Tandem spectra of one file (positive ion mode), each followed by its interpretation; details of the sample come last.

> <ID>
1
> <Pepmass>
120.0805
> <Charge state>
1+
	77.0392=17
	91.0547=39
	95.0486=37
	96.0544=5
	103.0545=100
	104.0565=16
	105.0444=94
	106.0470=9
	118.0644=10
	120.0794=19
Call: Ion formula C8H10N+; adduct and structure open. Possibly formed in the source. Confidence 1.00. It comes off at 32 s.
Assigned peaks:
120.0794 C8H10N+ (precursor)
103.0545 C8H7+ loss of NH3
91.0547 C7H7+ loss of CH3N
77.0392 C6H5+ loss of C2H5N

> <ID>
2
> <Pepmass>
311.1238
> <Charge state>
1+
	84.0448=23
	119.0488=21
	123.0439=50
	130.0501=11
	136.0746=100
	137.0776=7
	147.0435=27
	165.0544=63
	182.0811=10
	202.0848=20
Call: [M+H]+, C14H18N2O6, NC(CCC(O)=NC(Cc1ccc(O)cc1)C(=O)O)C(=O)O, Glutamyltyrosine [level 2]. It comes off at 37 s.
Assigned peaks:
202.0848 C12H12NO2+
182.0811 C9H12NO3+
165.0544 C9H9O3+ (piece *C(Cc1ccc(O)cc1)C(=O)O)
147.0435 C9H7O2+
136.0746 C8H10NO+ tyrosine immonium
130.0501 C5H8NO3+
123.0439 C7H7O2+
119.0488 C8H7O+
84.0448 C4H6NO+

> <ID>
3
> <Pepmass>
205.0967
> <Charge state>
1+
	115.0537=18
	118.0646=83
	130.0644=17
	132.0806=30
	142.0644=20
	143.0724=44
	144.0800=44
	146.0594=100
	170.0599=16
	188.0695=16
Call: C11H12N2O2, seen as [M+H]+. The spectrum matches Tryptophan, NC(Cc1c[nH]c2ccccc12)C(=O)O (MSI level 2). It comes off at 57 s.
Assigned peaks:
188.0695 C11H10NO2+ loss of NH3
170.0599 C11H8NO+ loss of H2O + NH3
146.0594 C9H8NO+ loss of C2H5NO
144.0800 C10H10N+ loss of CH3NO2
143.0724 C10H9N+•
142.0644 C10H8N+ loss of CH5NO2
132.0806 C9H10N+ (piece *Cc1c[nH]c2ccccc12)
130.0644 C9H8N+ indolylmethyl (quinolinium)
118.0646 C8H8N+ (piece *c1c[nH]c2ccccc12)
115.0537 C9H7+ loss of C2H6N2O2

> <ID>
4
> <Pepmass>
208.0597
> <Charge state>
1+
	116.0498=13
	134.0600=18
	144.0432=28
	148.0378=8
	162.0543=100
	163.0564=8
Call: C10H10NO4+; most likely C10H9NO4 as [M+H]+. No structure assigned. Confidence 1.00. It comes off at 99 s.
Assigned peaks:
162.0543 C9H8NO2+ loss of CH2O2
144.0432 C9H6NO+ loss of CH2O2 + H2O
134.0600 C8H8NO+ loss of C2H2O3
116.0498 C8H6N+ loss of C2H4O4
Structure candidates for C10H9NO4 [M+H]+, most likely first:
2-(7-hydroxy-2-oxo-1,3-dihydroindol-3-yl)acetic acid, O=C(O)CC1C(=O)Nc2c(O)cccc21, p=0.14
2-(6-hydroxy-2-oxo-1,3-dihydroindol-3-yl)acetic acid, O=C(O)CC1C(=O)Nc2cc(O)ccc21, p=0.05
2-(5-hydroxy-2-oxo-1,3-dihydroindol-3-yl)acetic acid, O=C(O)CC1C(=O)Nc2ccc(O)cc21 (in silico), p=0.03
something else, p=0.78

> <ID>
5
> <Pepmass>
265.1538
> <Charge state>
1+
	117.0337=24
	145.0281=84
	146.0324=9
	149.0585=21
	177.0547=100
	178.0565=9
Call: [M+H]+, C14H20N2O3, COc1cc(C=CC(=O)NCCCCN)ccc1O, Feruloylputrescine [level 2]. It comes off at 122 s.
Assigned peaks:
177.0547 C10H9O3+ feruloyl acylium
149.0585 C9H9O2+ (piece *C=Cc1ccc(O)c(OC)c1)
145.0281 C9H5O2+
117.0337 C8H5O+

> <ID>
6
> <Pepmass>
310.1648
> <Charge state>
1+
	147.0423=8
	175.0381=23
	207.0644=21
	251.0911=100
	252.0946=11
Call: Level 2: Sinapine | C16H24NO5 | [M]+ | COc1cc(C=CC(=O)OCC[N+](C)(C)C)cc(OC)c1O. It comes off at 186 s.
Assigned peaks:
251.0911 C13H15O5+ (piece *CCOC(=O)C=Cc1cc(OC)c(O)c(OC)c1)
207.0644 C11H11O4+ (piece *C(=O)C=Cc1cc(OC)c(O)c(OC)c1)

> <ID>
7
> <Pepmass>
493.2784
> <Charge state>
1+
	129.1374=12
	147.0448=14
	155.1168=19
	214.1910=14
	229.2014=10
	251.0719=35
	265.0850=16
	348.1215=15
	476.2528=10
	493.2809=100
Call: C28H37N4O4+; most likely C28H36N4O4 as [M+H]+. No structure assigned. Confidence 0.93. It comes off at 196 s.
Assigned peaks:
493.2809 C28H37N4O4+ (precursor)
476.2528 C28H34N3O4+ loss of NH3
348.1215 C21H18NO4+
265.0850 C17H13O3+
229.2014 C11H25N4O+
214.1910 C11H24N3O+
155.1168 C8H15N2O+
147.0448 C9H7O2+
129.1374 C7H17N2+
Structure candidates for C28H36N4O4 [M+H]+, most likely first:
O=C1CC2NCCCNCCCCN(CCCN1)C(=O)C=Cc1ccc(O)c(c1)Oc1ccc2cc1, p=0.17
O=C1C2c3cc(ccc3OC2c2ccc(O)cc2)C2CC(O)=NCCCN1CCCCNCCCN2, p=0.14
O=C1CC2NCCCNCCCCN(CCCN1)C(=O)C1c3c(cccc32)OC1c1ccc(O)cc1, p=0.05
something else, p=0.64

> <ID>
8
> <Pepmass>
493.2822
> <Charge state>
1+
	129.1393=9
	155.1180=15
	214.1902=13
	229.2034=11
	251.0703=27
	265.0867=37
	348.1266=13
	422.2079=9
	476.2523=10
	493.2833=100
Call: C28H37N4O4+; most likely C28H36N4O4 as [M+H]+. No structure assigned. Confidence 0.95. It comes off at 197 s.
Assigned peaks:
493.2833 C28H37N4O4+ (precursor)
476.2523 C28H34N3O4+ loss of NH3
422.2079 C24H28N3O4+ loss of C4H9N
265.0867 C17H13O3+
251.0703 C16H11O3+
214.1902 C11H24N3O+
155.1180 C8H15N2O+
129.1393 C7H17N2+
Structure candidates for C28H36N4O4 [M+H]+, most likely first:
O=C1CC2NCCCNCCCCN(CCCN1)C(=O)C=Cc1ccc(O)c(c1)Oc1ccc2cc1, p=0.18
O=C1C2c3cc(ccc3OC2c2ccc(O)cc2)C2CC(O)=NCCCN1CCCCNCCCN2, p=0.14
O=C1CC2NCCCNCCCCN(CCCN1)C(=O)C1c3c(cccc32)OC1c1ccc(O)cc1, p=0.05
something else, p=0.63

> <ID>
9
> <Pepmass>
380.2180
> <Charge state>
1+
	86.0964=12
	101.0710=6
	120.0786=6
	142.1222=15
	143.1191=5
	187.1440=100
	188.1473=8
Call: C19H30N3O5+; most likely C19H29N3O5 as [M+H]+. No structure assigned. Likely class: Polypeptides. Confidence 0.99. It comes off at 218 s.
Assigned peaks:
187.1440 C9H19N2O2+
142.1222 C8H16NO+
101.0710 C4H9N2O+
86.0964 C5H12N+
Structure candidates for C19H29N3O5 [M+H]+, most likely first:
Thr-Ile-Phe, CCC(C)C(NC(=O)C(N)C(C)O)C(=O)NC(Cc1ccccc1)C(=O)O, p=0.44
Thr-Leu-Phe, CC(C)CC(NC(=O)C(N)C(C)O)C(=O)NC(Cc1ccccc1)C(=O)O, p=0.07
something else, p=0.49

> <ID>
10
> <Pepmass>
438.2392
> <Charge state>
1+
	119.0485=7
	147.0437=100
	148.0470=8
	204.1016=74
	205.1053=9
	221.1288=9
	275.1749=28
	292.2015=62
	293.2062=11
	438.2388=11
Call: C25H31N3O4, seen as [M+H]+. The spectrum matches Dicoumaroyl Spermidine, O=C(C=Cc1ccc(O)cc1)NCCCCNCCCNC(=O)C=Cc1ccc(O)cc1 (MSI level 2). It comes off at 223 s.
Assigned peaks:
438.2388 C25H32N3O4+ (precursor)
292.2015 C16H26N3O2+
275.1749 C16H23N2O2+
221.1288 C12H17N2O2+ (piece *NCCCNC(=O)C=Cc1ccc(O)cc1)
204.1016 C12H14NO2+ (piece *CCCNC(=O)C=Cc1ccc(O)cc1)
147.0437 C9H7O2+ coumaroyl acylium
119.0485 C8H7O+ (piece *C=Cc1ccc(O)cc1)

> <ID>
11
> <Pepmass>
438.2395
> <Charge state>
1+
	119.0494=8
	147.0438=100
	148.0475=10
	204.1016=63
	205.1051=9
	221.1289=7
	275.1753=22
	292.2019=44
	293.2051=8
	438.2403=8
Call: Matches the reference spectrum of Dicoumaroyl Spermidine. Formula C25H31N3O4, ion [M+H]+, structure O=C(C=Cc1ccc(O)cc1)NCCCCNCCCNC(=O)C=Cc1ccc(O)cc1. It comes off at 225 s.
Assigned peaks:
438.2403 C25H32N3O4+ (precursor)
292.2019 C16H26N3O2+
275.1753 C16H23N2O2+
221.1289 C12H17N2O2+ (piece *NCCCNC(=O)C=Cc1ccc(O)cc1)
204.1016 C12H14NO2+ (piece *CCCNC(=O)C=Cc1ccc(O)cc1)
147.0438 C9H7O2+ coumaroyl acylium
119.0494 C8H7O+ (piece *C=Cc1ccc(O)cc1)

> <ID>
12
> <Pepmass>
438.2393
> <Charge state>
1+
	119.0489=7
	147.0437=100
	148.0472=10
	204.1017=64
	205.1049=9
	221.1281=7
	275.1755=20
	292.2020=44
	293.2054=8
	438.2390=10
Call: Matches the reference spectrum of Dicoumaroyl Spermidine. Formula C25H31N3O4, ion [M+H]+, structure c1cc(O)ccc1C=CC(=O)NCCCCNCCCNC(=O)C=Cc1ccc(O)cc1. It comes off at 228 s.
Assigned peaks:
438.2390 C25H32N3O4+ (precursor)
292.2020 C16H26N3O2+
275.1755 C16H23N2O2+
221.1281 C12H17N2O2+ (piece *NCCCNC(=O)C=Cc1ccc(O)cc1)
204.1017 C12H14NO2+ (piece *CCCNC(=O)C=Cc1ccc(O)cc1)
147.0437 C9H7O2+ coumaroyl acylium
119.0489 C8H7O+ (piece *C=Cc1ccc(O)cc1)

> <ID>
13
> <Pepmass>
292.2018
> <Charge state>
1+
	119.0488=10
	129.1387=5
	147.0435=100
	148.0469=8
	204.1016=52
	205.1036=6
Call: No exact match. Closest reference: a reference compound, NCCCCNCCCNC(=O)C=Cc1ccccc1 ([M+H]+ 276.2070), shifted by +15.9949 (+O). So [M+H]+ of C16H25N3O2. The scaffold is a hypothesis. Possibly an in-source product of scan 12. It comes off at 230 s.
Assigned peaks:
204.1016 C12H14NO2+ loss of C4H12N2
147.0435 C9H7O2+
119.0488 C8H7O+

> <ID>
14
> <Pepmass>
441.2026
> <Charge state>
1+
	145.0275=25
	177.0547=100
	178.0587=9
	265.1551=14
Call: Level 3: C24H28N2O6 | [M+H]+ | Diferuloyl putrescine or isomer | COc1cc(C=CC(=O)NCCCCNC(=O)C=Cc2ccc(O)c(OC)c2)ccc1O. It comes off at 259 s.
Assigned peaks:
265.1551 C14H21N2O3+
177.0547 C10H9O3+
145.0275 C9H5O2+

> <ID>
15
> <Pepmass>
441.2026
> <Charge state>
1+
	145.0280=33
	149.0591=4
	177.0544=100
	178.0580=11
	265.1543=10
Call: Level 2: Diferuloyl putrescine | C24H28N2O6 | [M+H]+ | COc1cc(C=CC(=O)NCCCCNC(=O)C=Cc2ccc(O)c(OC)c2)ccc1O. It comes off at 267 s.
Assigned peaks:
265.1543 C14H21N2O3+ (piece *NCCCCNC(=O)C=Cc1ccc(O)c(OC)c1)
177.0544 C10H9O3+ feruloyl acylium
149.0591 C9H9O2+ (piece *C=Cc1ccc(O)c(OC)c1)
145.0280 C9H5O2+

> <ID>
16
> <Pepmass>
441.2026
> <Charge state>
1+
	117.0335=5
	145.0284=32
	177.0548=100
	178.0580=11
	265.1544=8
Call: [M+H]+, C24H28N2O6, COc1cc(C=CC(=O)NCCCCNC(=O)C=Cc2ccc(O)c(OC)c2)ccc1O, Diferuloyl putrescine [level 2]. It comes off at 269 s.
Assigned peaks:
265.1544 C14H21N2O3+ (piece *NCCCCNC(=O)C=Cc1ccc(O)c(OC)c1)
177.0548 C10H9O3+ feruloyl acylium
145.0284 C9H5O2+
117.0335 C8H5O+

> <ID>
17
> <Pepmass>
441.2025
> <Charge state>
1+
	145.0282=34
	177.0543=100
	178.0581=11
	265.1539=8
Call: Neutral formula C24H28N2O6 ([M+H]+); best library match Diferuloyl putrescine, SMILES c1(O)ccc(C=CC(=O)NCCCCNC(=O)C=Cc2ccc(O)c(OC)c2)cc1OC. It comes off at 275 s.
Assigned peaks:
265.1539 C14H21N2O3+ (piece *NCCCCNC(=O)C=Cc1ccc(O)c(OC)c1)
177.0543 C10H9O3+ feruloyl acylium
145.0282 C9H5O2+

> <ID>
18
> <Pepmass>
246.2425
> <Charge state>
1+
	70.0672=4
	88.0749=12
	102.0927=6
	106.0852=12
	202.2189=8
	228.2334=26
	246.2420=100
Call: Ion formula C14H32NO2+; adduct and structure open. Confidence 1.00. It comes off at 305 s.
Assigned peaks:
246.2420 C14H32NO2+ (precursor)
228.2334 C14H30NO+ loss of H2O

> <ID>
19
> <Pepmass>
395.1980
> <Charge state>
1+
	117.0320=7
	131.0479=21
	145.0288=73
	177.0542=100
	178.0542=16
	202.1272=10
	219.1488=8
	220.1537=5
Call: Level 3: related to the [M+H]+ ion of Diferuloyl putrescine, COc1cc(C=CC(=O)NCCCCNC(=O)C=Cc2ccc(O)c(OC)c2)ccc1O, with -CH2O2 (-46.0055 Da). Ion C23H27N2O4+, neutral C23H26N2O4. The link is tentative. It comes off at 306 s.
Assigned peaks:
219.1488 C13H19N2O+
177.0542 C10H9O3+
145.0288 C9H5O2+
131.0479 C9H7O+

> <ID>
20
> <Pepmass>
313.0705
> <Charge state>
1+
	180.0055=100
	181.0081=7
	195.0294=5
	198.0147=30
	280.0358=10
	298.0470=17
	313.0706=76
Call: C17H13O6+; most likely C17H12O6 as [M+H]+. No structure assigned. Confidence 1.00. It comes off at 315 s.
Assigned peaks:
313.0706 C17H13O6+ (precursor)
298.0470 C16H10O6+•
198.0147 C8H6O6+•
195.0294 C9H7O5+
Structure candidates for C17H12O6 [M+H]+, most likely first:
Betavulgarin, COc1c2c(cc3occ(-c4ccccc4O)c(=O)c13)OCO2, p=0.49
something else, p=0.51

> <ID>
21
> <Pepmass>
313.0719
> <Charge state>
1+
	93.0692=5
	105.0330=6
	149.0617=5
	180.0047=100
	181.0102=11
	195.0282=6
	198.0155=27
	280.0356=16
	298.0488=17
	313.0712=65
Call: C17H13O6+; most likely C17H12O6 as [M+H]+. No structure assigned. Confidence 0.98. It comes off at 319 s.
Assigned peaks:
313.0712 C17H13O6+ (precursor)
298.0488 C16H10O6+•
198.0155 C8H6O6+•
195.0282 C9H7O5+
105.0330 C7H5O+
Structure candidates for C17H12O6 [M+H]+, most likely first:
Betavulgarin, COc1c2c(cc3occ(-c4ccccc4O)c(=O)c13)OCO2, p=0.49
something else, p=0.51

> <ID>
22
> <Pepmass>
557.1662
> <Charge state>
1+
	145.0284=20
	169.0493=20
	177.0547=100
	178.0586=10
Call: Ion formula C28H29O12+; adduct and structure open. Confidence 0.91. It comes off at 332 s.
Assigned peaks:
177.0547 C10H9O3+
169.0493 C8H9O4+
145.0284 C9H5O2+

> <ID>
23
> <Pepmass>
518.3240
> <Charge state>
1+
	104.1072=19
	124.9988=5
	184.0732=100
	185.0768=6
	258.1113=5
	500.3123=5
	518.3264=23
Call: lysophosphatidylcholine; LPC 18:3; C26H48NO7P; [M+H]+. It comes off at 390 s.
Assigned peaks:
518.3264 C26H49NO7P+ (precursor)
500.3123 C26H47NO6P+ loss of H2O
184.0732 C5H15NO4P+
124.9988 C2H6O4P+
104.1072 C5H14NO+

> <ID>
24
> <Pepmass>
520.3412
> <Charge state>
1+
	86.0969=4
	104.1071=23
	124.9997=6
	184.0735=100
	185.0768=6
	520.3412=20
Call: lysophosphatidylcholine; LPC 18:2; C26H50NO7P; [M+H]+. It comes off at 411 s.
Assigned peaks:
520.3412 C26H51NO7P+ (precursor)
184.0735 C5H15NO4P+
124.9997 C2H6O4P+
104.1071 C5H14NO+
86.0969 C5H12N+

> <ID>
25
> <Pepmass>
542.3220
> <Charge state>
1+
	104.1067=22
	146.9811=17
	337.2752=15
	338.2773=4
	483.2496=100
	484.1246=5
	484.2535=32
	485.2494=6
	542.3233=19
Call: C26H50NNaO7P+; most likely C26H50NO7P as [M+Na]+. No structure assigned. Likely class: Glycerophospholipids. Confidence 0.99. It comes off at 411 s.
Assigned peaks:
542.3233 C26H50NNaO7P+ (precursor)
483.2496 C23H41NaO7P+ loss of C3H9N
146.9811 C2H5NaO4P+
104.1067 C5H14NO+

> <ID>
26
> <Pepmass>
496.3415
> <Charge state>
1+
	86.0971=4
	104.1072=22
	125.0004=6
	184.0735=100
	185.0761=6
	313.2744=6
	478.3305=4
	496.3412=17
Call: [M+H]+ of LPC 16:0, C24H50NO7P (rule-based lipid annotation). It comes off at 422 s.
Assigned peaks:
496.3412 C24H51NO7P+ (precursor)
478.3305 C24H49NO6P+ loss of H2O
313.2744 C19H37O3+
184.0735 C5H15NO4P+
125.0004 C2H6O4P+
104.1072 C5H14NO+
86.0971 C5H12N+

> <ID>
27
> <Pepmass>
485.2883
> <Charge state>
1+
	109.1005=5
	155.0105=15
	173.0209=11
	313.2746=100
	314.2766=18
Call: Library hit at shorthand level: LPG 16:0 | C22H45O9P | [M+H]+. It comes off at 427 s.
Assigned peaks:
313.2746 C19H37O3+
173.0209 C3H10O6P+
155.0105 C3H8O5P+
109.1005 C8H13+

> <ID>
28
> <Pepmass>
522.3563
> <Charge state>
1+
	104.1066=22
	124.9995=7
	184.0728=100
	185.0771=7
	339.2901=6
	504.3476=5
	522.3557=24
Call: LPC 18:1, C26H52NO7P, [M+H]+; lysophosphatidylcholine by its class-specific fragments. It comes off at 433 s.
Assigned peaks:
522.3557 C26H53NO7P+ (precursor)
504.3476 C26H51NO6P+ loss of H2O
339.2901 C21H39O3+
184.0728 C5H15NO4P+
124.9995 C2H6O4P+
104.1066 C5H14NO+

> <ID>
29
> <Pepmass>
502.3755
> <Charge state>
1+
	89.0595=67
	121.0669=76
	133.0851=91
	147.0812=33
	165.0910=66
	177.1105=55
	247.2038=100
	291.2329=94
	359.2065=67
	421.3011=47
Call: Ion formula C27H52NO7+; adduct and structure open. Likely class: Benzene and substituted derivatives. Confidence 1.00. It comes off at 459 s.
Assigned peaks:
359.2065 C18H31O7+
247.2038 C17H27O+
165.0910 C10H13O2+
147.0812 C10H11O+

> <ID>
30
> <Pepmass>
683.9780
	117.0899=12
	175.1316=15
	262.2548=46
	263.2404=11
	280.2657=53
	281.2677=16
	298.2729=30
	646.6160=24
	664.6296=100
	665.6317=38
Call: Unknown. It comes off at 597 s.

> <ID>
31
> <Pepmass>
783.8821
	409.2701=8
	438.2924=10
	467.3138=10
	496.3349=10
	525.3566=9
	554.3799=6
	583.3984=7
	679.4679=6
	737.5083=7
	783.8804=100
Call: Unknown. It comes off at 663 s.

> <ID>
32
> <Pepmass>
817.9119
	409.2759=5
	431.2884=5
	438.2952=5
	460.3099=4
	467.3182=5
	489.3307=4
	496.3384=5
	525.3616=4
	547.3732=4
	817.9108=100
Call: Unassigned. It comes off at 686 s.

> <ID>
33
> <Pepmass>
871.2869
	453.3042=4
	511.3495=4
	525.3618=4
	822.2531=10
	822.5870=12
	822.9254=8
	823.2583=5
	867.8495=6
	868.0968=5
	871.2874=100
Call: No annotation. It comes off at 747 s.

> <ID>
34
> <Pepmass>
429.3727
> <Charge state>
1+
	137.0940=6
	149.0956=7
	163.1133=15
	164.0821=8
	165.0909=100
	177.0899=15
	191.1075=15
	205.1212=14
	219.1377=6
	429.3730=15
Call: Ion formula C29H49O2+; adduct and structure open. Likely class: Prenol lipids. Confidence 0.99. It comes off at 794 s.
Assigned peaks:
429.3730 C29H49O2+ (precursor)
219.1377 C14H19O2+
205.1212 C13H17O2+
191.1075 C12H15O2+
177.0899 C11H13O2+
165.0909 C10H13O2+
149.0956 C10H13O+
Structure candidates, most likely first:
Cc1c(C)c2c(c(C)c1O)C=CC(C)(CCCC(C)CCCC(C)CCCC(C)C)O2 as [M+H]+, p=0.12
Tocopherylquinone, CC1=C(C)C(=O)C(CCC(C)(O)CCCC(C)CCCC(C)CCCC(C)C)=C(C)C1=O as [M+H-H2O]+, p=0.09
Cc1c(C)c2c(c(C)c1O)CCC(C)(CCCC(C)CCCC(C)CCCC(C)(C)O)O2 as [M+H-H2O]+, p=0.04
13-hydroxy-alpha-tocopherol, Cc1c(C)c2c(c(C)c1O)CCC(C)(CCCC(C)CCCC(C)CCCC(C)CO)O2 as [M+H-H2O]+, p=0.03
something else, p=0.72

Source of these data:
Source given for the study: food metagenome
Instrument: maXis
Sample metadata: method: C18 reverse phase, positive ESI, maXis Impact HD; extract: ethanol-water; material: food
Study: GFOP - Food - Plate1-26;28
